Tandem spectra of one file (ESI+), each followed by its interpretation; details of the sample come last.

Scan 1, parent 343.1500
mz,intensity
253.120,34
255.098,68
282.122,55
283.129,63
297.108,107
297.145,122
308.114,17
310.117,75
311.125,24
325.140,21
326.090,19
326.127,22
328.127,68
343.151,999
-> Likely formula C15H22N2O7 ([M+H]+, ion C15H23N2O7+). Likely class: Carboxylic acids and derivatives. Retention 73 s.
Fragment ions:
255.098: C11H15N2O5+ (loss of C4H8O2)
283.129: C13H19N2O5+ (loss of C2H4O2)
297.108: C13H17N2O6+ (loss of C2H6O)
297.145: C14H21N2O5+ (loss of CH2O2)
308.114: C15H18NO6+ (loss of H2O + NH3)
310.117: C14H18N2O6+•
311.125: C14H19N2O6+ (loss of CH4O)
325.140: C15H21N2O6+ (loss of H2O)
328.127: C14H20N2O7+•
343.151: C15H23N2O7+ (precursor)

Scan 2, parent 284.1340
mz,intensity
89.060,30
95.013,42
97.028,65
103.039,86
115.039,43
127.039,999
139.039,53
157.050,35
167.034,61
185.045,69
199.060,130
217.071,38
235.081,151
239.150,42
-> Likely formula C10H18O8 ([M+NH4]+, ion C10H22NO8+). Likely class: Organooxygen compounds. Retention 86 s.
Chance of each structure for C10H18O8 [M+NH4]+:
COC(=O)C1(OC)CC(O)C(O)C(C(O)CO)O1 (in silico) 16%
COC1(C(=O)O)CC(O)CC(C(O)C(O)CO)O1 4%
other 80%
Fragment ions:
95.013: C5H3O2+
97.028: C5H5O2+
103.039: C4H7O3+
115.039: C5H7O3+
127.039: C6H7O3+
139.039: C7H7O3+
167.034: C8H7O4+
185.045: C8H9O5+ (loss of C2H13NO3)
199.060: C9H11O5+ (loss of CH11NO3)
235.081: C9H15O7+ (loss of CH7NO)

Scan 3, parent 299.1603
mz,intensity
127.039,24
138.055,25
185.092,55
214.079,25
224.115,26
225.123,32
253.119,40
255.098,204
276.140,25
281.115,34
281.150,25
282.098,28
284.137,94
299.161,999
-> Likely formula C14H22N2O5 ([M+H]+, ion C14H23N2O5+). Retention 112 s.
Fragment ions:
127.039: C6H7O3+
138.055: C7H8NO2+
185.092: C8H13N2O3+
224.115: C11H16N2O3+•
225.123: C11H17N2O3+ (loss of C3H6O2)
253.119: C12H17N2O4+ (loss of C2H6O)
255.098: C11H15N2O5+ (loss of C3H8)
281.150: C14H21N2O4+ (loss of H2O)
284.137: C13H20N2O5+•
299.161: C14H23N2O5+ (precursor)

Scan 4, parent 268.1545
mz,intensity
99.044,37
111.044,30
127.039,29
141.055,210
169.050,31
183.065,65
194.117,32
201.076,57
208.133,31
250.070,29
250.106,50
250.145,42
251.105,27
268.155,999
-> The ion is C14H22NO4+. Retention 113 s.
Fragment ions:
99.044: C5H7O2+
111.044: C6H7O2+
127.039: C6H7O3+
141.055: C7H9O3+
169.050: C8H9O4+ (loss of C6H13N)
183.065: C9H11O4+ (loss of C5H11N)
194.117: C11H16NO2+ (loss of C3H6O2)
208.133: C12H18NO2+ (loss of C2H4O2)
268.155: C14H22NO4+ (precursor)

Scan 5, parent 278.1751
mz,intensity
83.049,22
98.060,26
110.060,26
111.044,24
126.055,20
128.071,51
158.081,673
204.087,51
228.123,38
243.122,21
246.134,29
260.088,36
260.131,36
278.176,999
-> The ion is C16H24NO3+. Retention 128 s.
Fragment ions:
128.071: C6H10NO2+
158.081: C7H12NO3+
278.176: C16H24NO3+ (precursor)

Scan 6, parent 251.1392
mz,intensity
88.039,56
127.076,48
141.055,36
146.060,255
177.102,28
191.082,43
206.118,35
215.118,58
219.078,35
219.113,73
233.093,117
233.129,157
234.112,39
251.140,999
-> The ion is C13H19N2O3+. Retention 131 s.
Fragment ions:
88.039: C3H6NO2+
127.076: C7H11O2+
141.055: C7H9O3+
146.060: C9H8NO+
177.102: C10H13N2O+ (loss of C3H6O2)
191.082: C10H11N2O2+ (loss of C3H8O)
206.118: C12H16NO2+ (loss of CH3NO)
215.118: C13H15N2O+ (loss of 2 H2O)
219.113: C12H15N2O2+ (loss of CH4O)
233.129: C13H17N2O2+ (loss of H2O)
234.112: C13H16NO3+ (loss of NH3)
251.140: C13H19N2O3+ (precursor)

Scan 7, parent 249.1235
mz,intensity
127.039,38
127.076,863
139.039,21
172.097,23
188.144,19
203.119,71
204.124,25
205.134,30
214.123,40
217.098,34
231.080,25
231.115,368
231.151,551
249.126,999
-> No annotation. Retention 137 s.

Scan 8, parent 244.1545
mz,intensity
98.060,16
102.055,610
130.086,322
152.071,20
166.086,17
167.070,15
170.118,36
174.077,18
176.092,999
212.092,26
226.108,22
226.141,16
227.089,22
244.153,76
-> The ion is C12H22NO4+. Likely class: Carboxylic acids and derivatives. Retention 137 s.
Fragment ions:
102.055: C4H8NO2+
130.086: C6H12NO2+
176.092: C7H14NO4+ (loss of C5H8)
244.153: C12H22NO4+ (precursor)

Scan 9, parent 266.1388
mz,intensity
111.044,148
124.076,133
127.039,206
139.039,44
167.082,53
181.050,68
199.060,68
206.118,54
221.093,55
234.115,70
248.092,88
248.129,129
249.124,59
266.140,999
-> The ion is C14H20NO4+. Retention 140 s.
Fragment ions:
111.044: C6H7O2+
124.076: C7H10NO+
127.039: C6H7O3+
139.039: C7H7O3+
181.050: C9H9O4+ (loss of C5H11N)
206.118: C12H16NO2+ (loss of C2H4O2)
248.129: C14H18NO3+ (loss of H2O)
266.140: C14H20NO4+ (precursor)

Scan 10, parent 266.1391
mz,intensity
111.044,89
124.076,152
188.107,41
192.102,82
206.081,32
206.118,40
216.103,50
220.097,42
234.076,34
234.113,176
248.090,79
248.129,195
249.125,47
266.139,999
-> The ion is C14H20NO4+. Retention 165 s.
Fragment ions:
111.044: C6H7O2+
124.076: C7H10NO+
188.107: C12H14NO+ (loss of C2H6O3)
192.102: C11H14NO2+ (loss of C3H6O2)
206.081: C11H12NO3+ (loss of C3H8O)
206.118: C12H16NO2+ (loss of C2H4O2)
216.103: C13H14NO2+ (loss of CH6O2)
220.097: C12H14NO3+ (loss of C2H6O)
234.113: C13H16NO3+ (loss of CH4O)
248.129: C14H18NO3+ (loss of H2O)
266.139: C14H20NO4+ (precursor)

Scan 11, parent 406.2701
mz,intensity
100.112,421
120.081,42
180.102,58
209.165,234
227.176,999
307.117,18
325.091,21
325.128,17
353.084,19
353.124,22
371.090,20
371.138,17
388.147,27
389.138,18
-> Likely formula C22H35N3O4 ([M+H]+, ion C22H36N3O4+). Likely class: Carboxylic acids and derivatives. Retention 170 s.
Fragment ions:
100.112: C6H14N+
120.081: C8H10N+
180.102: C10H14NO2+
209.165: C12H21N2O+
227.176: C12H23N2O2+

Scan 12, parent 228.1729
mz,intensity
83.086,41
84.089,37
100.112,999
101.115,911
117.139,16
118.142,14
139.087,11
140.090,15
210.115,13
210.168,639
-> No annotation. Retention 174 s.

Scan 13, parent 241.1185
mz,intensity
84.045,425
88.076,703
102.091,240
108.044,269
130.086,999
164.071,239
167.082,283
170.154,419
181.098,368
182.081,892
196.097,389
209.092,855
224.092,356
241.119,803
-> The ion is C11H17N2O4+. Retention 176 s.
Fragment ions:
84.045: C4H6NO+
88.076: C4H10NO+
102.091: C5H12NO+
108.044: C6H6NO+
130.086: C6H12NO2+
164.071: C9H10NO2+ (loss of C2H7NO2)
167.082: C8H11N2O2+ (loss of C3H6O2)
181.098: C9H13N2O2+ (loss of C2H4O2)
182.081: C9H12NO3+ (loss of C2H5NO)
196.097: C10H14NO3+ (loss of CH3NO)
209.092: C10H13N2O3+ (loss of CH4O)
224.092: C11H14NO4+ (loss of NH3)
241.119: C11H17N2O4+ (precursor)

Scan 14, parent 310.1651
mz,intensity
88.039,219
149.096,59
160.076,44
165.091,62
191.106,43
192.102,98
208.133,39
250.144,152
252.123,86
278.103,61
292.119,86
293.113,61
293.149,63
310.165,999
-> The ion is C16H24NO5+. Retention 185 s.
Fragment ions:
88.039: C3H6NO2+
149.096: C10H13O+
160.076: C10H10NO+
165.091: C10H13O2+
191.106: C12H15O2+
192.102: C11H14NO2+
208.133: C12H18NO2+
250.144: C14H20NO3+ (loss of C2H4O2)
252.123: C13H18NO4+ (loss of C3H6O)
310.165: C16H24NO5+ (precursor)

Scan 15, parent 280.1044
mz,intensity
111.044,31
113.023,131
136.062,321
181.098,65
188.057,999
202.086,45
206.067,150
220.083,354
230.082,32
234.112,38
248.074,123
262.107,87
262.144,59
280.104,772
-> Likely formula C11H13N5O4 ([M+H]+, ion C11H14N5O4+). Likely class: Carboxylic acids and derivatives. Retention 188 s.
Chance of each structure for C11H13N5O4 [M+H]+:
COC(=O)CC(Nc1ncnc2nc[nH]c12)C(=O)OC (in silico) 17%
other 83%
Fragment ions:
113.023: C5H5O3+
136.062: C5H6N5+
181.098: C9H13N2O2+ (loss of C2HN3O2)
188.057: C8H6N5O+ (loss of C3H8O3)
206.067: C8H8N5O2+ (loss of C3H6O2)
220.083: C9H10N5O2+ (loss of C2H4O2)
280.104: C11H14N5O4+ (precursor)

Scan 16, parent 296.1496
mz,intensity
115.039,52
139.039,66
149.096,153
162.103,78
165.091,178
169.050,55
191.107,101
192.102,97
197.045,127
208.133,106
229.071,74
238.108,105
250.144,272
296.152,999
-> No confident match or formula. Retention 188 s.

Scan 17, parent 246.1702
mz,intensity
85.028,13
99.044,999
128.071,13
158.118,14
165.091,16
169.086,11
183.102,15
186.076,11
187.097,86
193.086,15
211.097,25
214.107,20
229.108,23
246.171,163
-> The ion is C12H24NO4+. Likely class: Fatty Acyls. Retention 191 s.
Fragment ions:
99.044: C5H7O2+
187.097: C9H15O4+ (loss of C3H9N)
246.171: C12H24NO4+ (precursor)

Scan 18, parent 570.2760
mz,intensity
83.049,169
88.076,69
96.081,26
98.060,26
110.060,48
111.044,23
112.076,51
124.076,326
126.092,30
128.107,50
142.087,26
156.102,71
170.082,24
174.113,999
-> Level 4: C24H44NO14+. Retention 196 s.
Fragment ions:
83.049: C5H7O+
156.102: C8H14NO2+
174.113: C8H16NO3+

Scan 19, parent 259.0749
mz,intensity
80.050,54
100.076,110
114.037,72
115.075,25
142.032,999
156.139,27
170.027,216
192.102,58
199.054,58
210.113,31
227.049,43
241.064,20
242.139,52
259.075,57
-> Best ion formula, uncertain: C10H15N2O4S+. Likely class: Carboxylic acids and derivatives. Retention 199 s.
Fragment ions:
80.050: C5H6N+
100.076: C5H10NO+
114.037: C5H8NS+
142.032: C6H8NOS+
170.027: C7H8NO2S+ (loss of C3H7NO2)
199.054: C8H11N2O2S+ (loss of C2H4O2)
227.049: C9H11N2O3S+ (loss of CH4O)
259.075: C10H15N2O4S+ (precursor)

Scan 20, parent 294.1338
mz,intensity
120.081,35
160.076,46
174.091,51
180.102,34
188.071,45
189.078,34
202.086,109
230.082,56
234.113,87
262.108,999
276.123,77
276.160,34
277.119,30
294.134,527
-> Likely formula C15H19NO5 ([M+H]+, ion C15H20NO5+). Retention 220 s.
Fragment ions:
160.076: C10H10NO+
174.091: C11H12NO+
188.071: C11H10NO2+
202.086: C12H12NO2+ (loss of C3H8O3)
230.082: C13H12NO3+ (loss of C2H8O2)
234.113: C13H16NO3+ (loss of C2H4O2)
262.108: C14H16NO4+ (loss of CH4O)
276.123: C15H18NO4+ (loss of H2O)
294.134: C15H20NO5+ (precursor)

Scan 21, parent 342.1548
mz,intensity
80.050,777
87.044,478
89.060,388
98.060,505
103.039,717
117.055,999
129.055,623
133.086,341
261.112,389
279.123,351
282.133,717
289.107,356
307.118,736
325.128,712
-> No confident match or formula. Retention 232 s.

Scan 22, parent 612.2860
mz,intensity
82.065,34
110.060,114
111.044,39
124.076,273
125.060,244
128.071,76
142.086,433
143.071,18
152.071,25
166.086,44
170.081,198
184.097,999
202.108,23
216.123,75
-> Best ion formula, uncertain: C26H46NO15+. Likely class: Organooxygen compounds. Retention 263 s.
Fragment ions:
110.060: C6H8NO+
124.076: C7H10NO+
125.060: C7H9O2+
128.071: C6H10NO2+
142.086: C7H12NO2+
166.086: C9H12NO2+
170.081: C8H12NO3+
184.097: C9H14NO3+
216.123: C10H18NO4+

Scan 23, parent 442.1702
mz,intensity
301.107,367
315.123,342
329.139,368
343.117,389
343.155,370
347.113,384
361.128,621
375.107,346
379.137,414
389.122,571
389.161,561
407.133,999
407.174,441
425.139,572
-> Likely formula C20H24O10 ([M+NH4]+, ion C20H28NO10+). Retention 268 s.
Fragment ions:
301.107: C17H17O5+
315.123: C18H19O5+
329.139: C19H21O5+
343.117: C19H19O6+ (loss of CH9NO4)
347.113: C18H19O7+ (loss of C2H9NO3)
361.128: C19H21O7+ (loss of CH7NO3)
375.107: C19H19O8+ (loss of CH9NO2)
407.133: C20H23O9+ (loss of H2O + NH3)

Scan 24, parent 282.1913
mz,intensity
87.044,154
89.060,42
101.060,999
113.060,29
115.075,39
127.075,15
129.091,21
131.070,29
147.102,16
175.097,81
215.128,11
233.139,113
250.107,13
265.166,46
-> Likely formula C12H24O6 ([M+NH4]+, ion C12H28NO6+). Retention 276 s.
Fragment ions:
87.044: C4H7O2+
89.060: C4H9O2+
101.060: C5H9O2+
233.139: C11H21O5+ (loss of CH7NO)
265.166: C12H25O6+ (loss of NH3)

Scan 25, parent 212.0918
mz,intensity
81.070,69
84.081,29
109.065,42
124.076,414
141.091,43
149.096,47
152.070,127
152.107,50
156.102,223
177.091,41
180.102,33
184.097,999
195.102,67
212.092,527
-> The ion is C10H14NO4+. Retention 282 s.
Fragment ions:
81.070: C6H9+
109.065: C7H9O+
124.076: C7H10NO+ (loss of C3H4O3)
141.091: C8H13O2+ (loss of C2HNO2)
152.070: C8H10NO2+ (loss of C2H4O2)
156.102: C8H14NO2+ (loss of C2O2)
184.097: C9H14NO3+ (loss of CO)
212.092: C10H14NO4+ (precursor)

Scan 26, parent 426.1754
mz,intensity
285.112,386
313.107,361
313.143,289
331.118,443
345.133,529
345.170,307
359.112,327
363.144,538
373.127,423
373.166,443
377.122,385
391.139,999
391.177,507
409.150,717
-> Likely formula C20H24O9 ([M+NH4]+, ion C20H28NO9+). Retention 306 s.
Fragment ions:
285.112: C17H17O4+
313.107: C18H17O5+
313.143: C19H21O4+
331.118: C18H19O6+ (loss of C2H9NO3)
345.133: C19H21O6+ (loss of CH7NO3)
359.112: C19H19O7+ (loss of CH9NO2)
363.144: C19H23O7+ (loss of CH5NO2)
373.127: C20H21O7+ (loss of 2 H2O + NH3)
391.139: C20H23O8+ (loss of H2O + NH3)
409.150: C20H25O9+ (loss of NH3)

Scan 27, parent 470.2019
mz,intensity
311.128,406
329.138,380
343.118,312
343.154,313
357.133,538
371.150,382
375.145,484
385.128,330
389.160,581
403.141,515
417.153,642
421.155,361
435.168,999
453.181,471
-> Unknown. Retention 307 s.

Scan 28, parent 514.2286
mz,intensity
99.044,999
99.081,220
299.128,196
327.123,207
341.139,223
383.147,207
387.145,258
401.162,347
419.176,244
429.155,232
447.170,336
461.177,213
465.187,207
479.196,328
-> Likely formula C24H32O11 ([M+NH4]+, ion C24H36NO11+). Retention 375 s.
Fragment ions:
99.044: C5H7O2+
99.081: C6H11O+
387.145: C21H23O7+
429.155: C23H25O8+ (loss of CH11NO3)

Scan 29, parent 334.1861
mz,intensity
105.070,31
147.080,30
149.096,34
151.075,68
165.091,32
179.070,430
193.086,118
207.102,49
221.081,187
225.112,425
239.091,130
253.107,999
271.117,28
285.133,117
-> Likely formula C15H24O7 ([M+NH4]+, ion C15H28NO7+). Retention 428 s.
Fragment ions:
151.075: C9H11O2+
179.070: C10H11O3+
207.102: C12H15O3+
221.081: C12H13O4+
225.112: C12H17O4+
239.091: C12H15O5+ (loss of C3H13NO2)
253.107: C13H17O5+ (loss of C2H11NO2)
285.133: C14H21O6+ (loss of CH7NO)

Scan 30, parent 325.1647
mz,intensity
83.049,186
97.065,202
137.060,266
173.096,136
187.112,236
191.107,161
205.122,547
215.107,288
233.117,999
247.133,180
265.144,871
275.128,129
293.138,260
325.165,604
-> Likely formula C17H24O6 ([M+H]+, ion C17H25O6+). Retention 470 s.
Fragment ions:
83.049: C5H7O+
97.065: C6H9O+
137.060: C8H9O2+
173.096: C12H13O+
187.112: C13H15O+
191.107: C12H15O2+
205.122: C13H17O2+
215.107: C14H15O2+
233.117: C14H17O3+ (loss of C3H8O3)
247.133: C15H19O3+ (loss of C2H6O3)
265.144: C15H21O4+ (loss of C2H4O2)
275.128: C16H19O4+ (loss of CH6O2)
293.138: C16H21O5+ (loss of CH4O)
325.165: C17H25O6+ (precursor)

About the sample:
Source given for the study: Ocean Environmental Samples
Instrument: Q Exactive
Method: Q Exactive
Study: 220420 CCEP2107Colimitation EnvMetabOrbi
